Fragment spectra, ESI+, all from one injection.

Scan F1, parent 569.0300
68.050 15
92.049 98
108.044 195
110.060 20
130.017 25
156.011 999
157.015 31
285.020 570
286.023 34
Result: The ion is C20H19Cl2N8O4S2+. Likely class: Benzene and substituted derivatives. Estimated probability 1.00. RT 2.8 min.
Annotated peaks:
- 92.049: C6H6N+
- 108.044: C6H6NO+

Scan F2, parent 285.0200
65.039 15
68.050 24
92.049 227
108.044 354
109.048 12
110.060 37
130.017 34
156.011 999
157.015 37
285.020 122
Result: Level 2: Sulfachloropyridazine | C10H9ClN4O2S | [M+H]+ | Nc1ccc(S(=O)(=O)Nc2ccc(Cl)nn2)cc1 The spectrum does not separate it from Sulfaclozine (Nc1ccc(S(=O)(=O)Nc2cncc(Cl)n2)cc1). Belongs to Benzene and substituted derivatives. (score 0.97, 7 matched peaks). RT 2.7 min.
Annotated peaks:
- 65.039: C5H5+
- 68.050: C4H6N+
- 92.049: C6H6N+
- 108.044: C6H6NO+
- 110.060: C6H8NO+
- 130.017: C4H5ClN3+
- 156.011: C6H6NO2S+
- 285.020: C10H10ClN4O2S+ precursor

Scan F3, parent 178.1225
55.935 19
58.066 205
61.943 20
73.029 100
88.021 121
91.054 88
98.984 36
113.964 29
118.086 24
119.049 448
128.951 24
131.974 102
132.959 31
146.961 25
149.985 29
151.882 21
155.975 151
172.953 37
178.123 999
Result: The ion is C11H16NO+. Estimated probability 0.99. RT 1.6 min.
Annotated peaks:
- 58.066: C3H8N+
- 91.054: C7H7+
- 119.049: C8H7O+
- 178.123: C11H16NO+ precursor
Ranked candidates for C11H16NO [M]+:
- (2-formylphenyl)methyl-trimethylazanium, C[N+](C)(C)Cc1ccccc1C=O: 30%
- (3-formylphenyl)methyl-trimethylazanium, C[N+](C)(C)Cc1cccc(C=O)c1: 27%
- trimethyl(phenacyl)azanium, C[N+](C)(C)CC(=O)c1ccccc1: 10%
- (4-formylphenyl)methyl-trimethylazanium, C[N+](C)(C)Cc1ccc(C=O)cc1: 8%
- none of these: 25%

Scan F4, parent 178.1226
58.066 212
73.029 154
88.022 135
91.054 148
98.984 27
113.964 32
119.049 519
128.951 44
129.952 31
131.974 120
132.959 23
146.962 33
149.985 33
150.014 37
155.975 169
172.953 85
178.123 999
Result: The ion is C11H16NO+. Estimated probability 1.00. RT 1.1 min.
Annotated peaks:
- 58.066: C3H8N+
- 91.054: C7H7+
- 119.049: C8H7O+
- 178.123: C11H16NO+ precursor
Ranked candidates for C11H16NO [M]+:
- trimethyl(phenacyl)azanium, C[N+](C)(C)CC(=O)c1ccccc1: 40%
- (2-formylphenyl)methyl-trimethylazanium, C[N+](C)(C)Cc1ccccc1C=O: 14%
- (3-formylphenyl)methyl-trimethylazanium, C[N+](C)(C)Cc1cccc(C=O)c1: 10%
- (4-formylphenyl)methyl-trimethylazanium, C[N+](C)(C)Cc1ccc(C=O)cc1: 3%
- none of these: 33%

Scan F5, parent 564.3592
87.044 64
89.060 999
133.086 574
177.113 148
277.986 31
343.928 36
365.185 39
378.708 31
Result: [M+NH4]+ of C24H50O13: dodecaethylene glycol, OCCOCCOCCOCCOCCOCCOCCOCCOCCOCCOCCOCCO. Likely class: Organooxygen compounds. Estimated probability 0.96. RT 3.0 min.
Annotated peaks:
- 87.044: C4H7O2+
- 89.060: C4H9O2+ (*CCOCCO)
- 133.086: C6H13O3+ (*CCOCCOCCO)
- 177.113: C8H17O4+ (*CCOCCOCCOCCO)
Ranked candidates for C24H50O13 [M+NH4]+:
- dodecaethylene glycol, OCCOCCOCCOCCOCCOCCOCCOCCOCCOCCOCCOCCO: 96%
- none of these: 4%

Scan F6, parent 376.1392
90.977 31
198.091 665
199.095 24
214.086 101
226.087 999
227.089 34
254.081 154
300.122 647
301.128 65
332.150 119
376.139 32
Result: The ion is C19H22NO7+. Estimated probability 0.99. RT 2.7 min.
Annotated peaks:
- 198.091: C13H12NO+
- 214.086: C13H12NO2+
- 226.087: C14H12NO2+
- 254.081: C15H12NO3+
- 300.122: C17H18NO4+
- 332.150: C18H22NO5+
- 376.139: C19H22NO7+ precursor

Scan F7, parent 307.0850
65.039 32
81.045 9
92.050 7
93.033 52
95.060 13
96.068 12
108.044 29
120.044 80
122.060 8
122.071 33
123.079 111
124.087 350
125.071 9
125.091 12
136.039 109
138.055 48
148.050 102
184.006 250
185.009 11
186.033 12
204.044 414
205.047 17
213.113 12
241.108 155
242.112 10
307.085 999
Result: The ion is C13H15N4O3S+. Likely class: Benzene and substituted derivatives. Estimated probability 1.00. RT 2.4 min.
Annotated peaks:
- 65.039: C5H5+
- 93.033: C6H5O+
- 108.044: C6H6NO+
- 120.044: C7H6NO+
- 122.071: C6H8N3+
- 123.079: C6H9N3+•
- 124.087: C6H10N3+
- 136.039: C7H6NO2+
- 138.055: C7H8NO2+
- 148.050: C7H6N3O+
- 184.006: C7H6NO3S+
- 204.044: C6H10N3O3S+
- 241.108: C13H13N4O+
- 307.085: C13H15N4O3S+ precursor

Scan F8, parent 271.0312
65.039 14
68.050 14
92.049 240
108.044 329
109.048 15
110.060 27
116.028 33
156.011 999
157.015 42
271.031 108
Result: [M+H]+ of sulfamethizole (C9H10N4O2S2); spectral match. Cc1nnc(NS(=O)(=O)c2ccc(N)cc2)s1. Class: Benzene and substituted derivatives. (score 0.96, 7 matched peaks). RT 2.4 min.
Annotated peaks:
- 65.039: C5H5+
- 68.050: C4H6N+
- 92.049: C6H6N+ (*c1ccc(N)cc1)
- 108.044: C6H6NO+
- 110.060: C6H8NO+
- 116.028: C3H6N3S+
- 156.011: C6H6NO2S+ (*S(=O)(=O)c1ccc(N)cc1)
- 271.031: C9H11N4O2S2+ precursor

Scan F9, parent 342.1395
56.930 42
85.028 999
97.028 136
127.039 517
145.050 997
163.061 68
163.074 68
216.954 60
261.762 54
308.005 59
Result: C12H24NO10+; most likely C12H20O10 as [M+NH4]+. No structure assigned. Estimated probability 0.98. RT 1.1 min.
Annotated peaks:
- 85.028: C4H5O2+
- 97.028: C5H5O2+
- 127.039: C6H7O3+
- 145.050: C6H9O4+
- 163.074: C10H11O2+
Ranked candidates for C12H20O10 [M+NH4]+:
- bis-fructose 2',1:2,1'-dianhydride, OCC1OC2(COC3(CO2)OC(CO)C(O)C3O)C(O)C1O: 11%
- OCC1OC(O)C(O)C(O)C1OC1OC2COC(C2O)C1O: 10%
- OCC1OC2OCC3(OCC(O)C(O)C3O)OC2C(O)C1O: 10%
- OCC1OC2OC3C(OC(CO)C(O)C3O)OC2C(O)C1O: 10%
- OCC1OC2OCC3(OC(CO)C(O)C3O)OC2C(O)C1O: 9%
- none of these: 50%

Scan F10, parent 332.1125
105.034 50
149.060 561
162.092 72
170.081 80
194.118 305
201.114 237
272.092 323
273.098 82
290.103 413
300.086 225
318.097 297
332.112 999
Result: C17H18NO6+ fits the precursor and fragments; [M+H]+ of C17H17NO6. Structure not assigned. RT 3.3 min.
Annotated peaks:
- 105.034: C7H5O+
- 149.060: C9H9O2+
- 162.092: C10H12NO+
- 170.081: C8H12NO3+
- 201.114: C13H15NO+•
- 272.092: C15H14NO4+
- 273.098: C15H15NO4+•
- 290.103: C15H16NO5+
- 300.086: C16H14NO5+
- 318.097: C16H16NO6+
- 332.112: C17H18NO6+ precursor

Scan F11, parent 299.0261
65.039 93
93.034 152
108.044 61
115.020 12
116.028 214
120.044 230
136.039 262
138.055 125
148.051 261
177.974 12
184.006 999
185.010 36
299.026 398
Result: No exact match. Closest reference: sulfamethizole, Cc1nnc(NS(=O)(=O)c2ccc(N)cc2)s1 ([M+H]+ 271.0318), shifted by +27.9949 (+CO). Likely C10H10N4O3S2, observed as [M+H]+. The link is tentative. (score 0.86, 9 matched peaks). RT 2.7 min.
Annotated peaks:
- 65.039: C5H5+
- 93.034: C6H5O+
- 108.044: C6H6NO+
- 116.028: C3H6N3S+
- 120.044: C7H6NO+
- 136.039: C7H6NO2+
- 138.055: C7H8NO2+
- 148.051: C7H6N3O+
- 177.974: C3H4N3O2S2+
- 184.006: C7H6NO3S+
- 299.026: C10H11N4O3S2+ precursor

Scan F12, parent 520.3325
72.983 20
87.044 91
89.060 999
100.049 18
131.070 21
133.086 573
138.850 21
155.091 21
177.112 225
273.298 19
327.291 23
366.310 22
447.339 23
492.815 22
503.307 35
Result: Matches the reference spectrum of undecaethylene glycol. Formula C22H46O12, ion [M+NH4]+, structure C(COCCOCCOCCOCCOCCOCCOCCOCCO)OCCOCCO. Compound class: Organic oxygen compounds / Organooxygen compounds. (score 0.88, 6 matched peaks). RT 2.9 min.
Annotated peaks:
- 87.044: C4H7O2+
- 89.060: C4H9O2+ (*CCOCCO)
- 131.070: C6H11O3+
- 133.086: C6H13O3+ (*CCOCCOCCO)
- 177.112: C8H17O4+ (*CCOCCOCCOCCO)
- 503.307: C22H47O12+

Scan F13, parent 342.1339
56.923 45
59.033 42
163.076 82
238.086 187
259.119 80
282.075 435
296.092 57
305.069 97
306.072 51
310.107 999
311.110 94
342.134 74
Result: Best ion formula, uncertain: C19H20NO5+. Estimated probability 0.60. RT 3.2 min.
Annotated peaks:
- 163.076: C10H11O2+
- 238.086: C15H12NO2+
- 282.075: C16H12NO4+
- 296.092: C17H14NO4+
- 310.107: C18H16NO4+
- 342.134: C19H20NO5+ precursor

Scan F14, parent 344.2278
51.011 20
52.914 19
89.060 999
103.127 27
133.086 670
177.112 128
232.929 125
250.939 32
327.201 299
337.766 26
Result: [M+NH4]+ of C14H30O8: heptaethylene glycol, OCCOCCOCCOCCOCCOCCOCCO, or an isomer much like it. Likely class: Organooxygen compounds. Estimated probability 0.97. RT 2.2 min.
Annotated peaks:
- 89.060: C4H9O2+
- 133.086: C6H13O3+
- 177.112: C8H17O4+
- 327.201: C14H31O8+
Ranked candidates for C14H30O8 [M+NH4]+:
- heptaethylene glycol, OCCOCCOCCOCCOCCOCCOCCO: 47%
- none of these: 53%

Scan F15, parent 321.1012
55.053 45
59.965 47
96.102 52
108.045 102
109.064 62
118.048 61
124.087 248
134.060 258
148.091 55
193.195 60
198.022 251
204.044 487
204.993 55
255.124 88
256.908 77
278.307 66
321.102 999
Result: [M+H]+ of C14H16N4O3S: N4-Acetylsulfamethazine, CC(=O)Nc1ccc(S(=O)(=O)Nc2nc(C)cc(C)n2)cc1. Likely class: Benzene and substituted derivatives. Estimated probability 0.96. RT 2.7 min.
Annotated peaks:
- 55.053: C4H7+
- 108.045: C6H6NO+
- 109.064: C7H9O+
- 124.087: C6H10N3+ (*Nc1nc(C)cc(C)n1)
- 134.060: C8H8NO+ (*c1ccc(NC(C)=O)cc1)
- 198.022: C8H8NO3S+ (*S(=O)(=O)c1ccc(NC(C)=O)cc1)
- 204.044: C6H10N3O3S+
- 255.124: C14H15N4O+
- 321.102: C14H17N4O3S+ precursor
Ranked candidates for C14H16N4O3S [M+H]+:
- N4-Acetylsulfamethazine, CC(=O)Nc1ccc(S(=O)(=O)Nc2nc(C)cc(C)n2)cc1: 96%
- none of these: 4%

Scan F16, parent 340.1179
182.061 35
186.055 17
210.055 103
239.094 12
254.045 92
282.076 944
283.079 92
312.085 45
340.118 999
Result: Best ion formula, uncertain: C19H18NO5+. Estimated probability 0.73. RT 2.9 min.
Annotated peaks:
- 210.055: C13H8NO2+
- 254.045: C14H8NO4+
- 282.076: C16H12NO4+
- 312.085: C17H14NO5+
- 340.118: C19H18NO5+ precursor

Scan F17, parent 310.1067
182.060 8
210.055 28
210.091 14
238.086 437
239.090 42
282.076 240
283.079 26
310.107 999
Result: Best ion formula, uncertain: C18H16NO4+. Estimated probability 0.58. RT 2.5 min.
Annotated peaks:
- 210.055: C13H8NO2+
- 238.086: C15H12NO2+
- 282.076: C16H12NO4+
- 310.107: C18H16NO4+ precursor

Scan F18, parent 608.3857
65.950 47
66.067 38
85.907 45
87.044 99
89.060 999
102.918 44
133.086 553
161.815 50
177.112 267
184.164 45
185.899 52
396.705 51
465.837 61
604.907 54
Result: [M+NH4]+ of C26H54O14: HO-PEG13-OH, OCCOCCOCCOCCOCCOCCOCCOCCOCCOCCOCCOCCOCCO. Likely class: Organooxygen compounds. Estimated probability 0.94. RT 3.1 min.
Annotated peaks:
- 87.044: C4H7O2+
- 89.060: C4H9O2+ (*CCOCCO)
- 133.086: C6H13O3+ (*CCOCCOCCO)
- 177.112: C8H17O4+ (*CCOCCOCCOCCO)
Ranked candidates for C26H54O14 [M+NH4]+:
- HO-PEG13-OH, OCCOCCOCCOCCOCCOCCOCCOCCOCCOCCOCCOCCOCCO: 94%
- none of these: 6%

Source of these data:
Mass spectrometer: Q Exactive
Preparation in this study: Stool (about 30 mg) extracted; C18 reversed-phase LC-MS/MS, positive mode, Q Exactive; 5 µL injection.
Sample: method: C18 reversed-phase, positive mode, Q Exactive; material: standard mix; run type: standard
Title: SEED - Hyperbaric
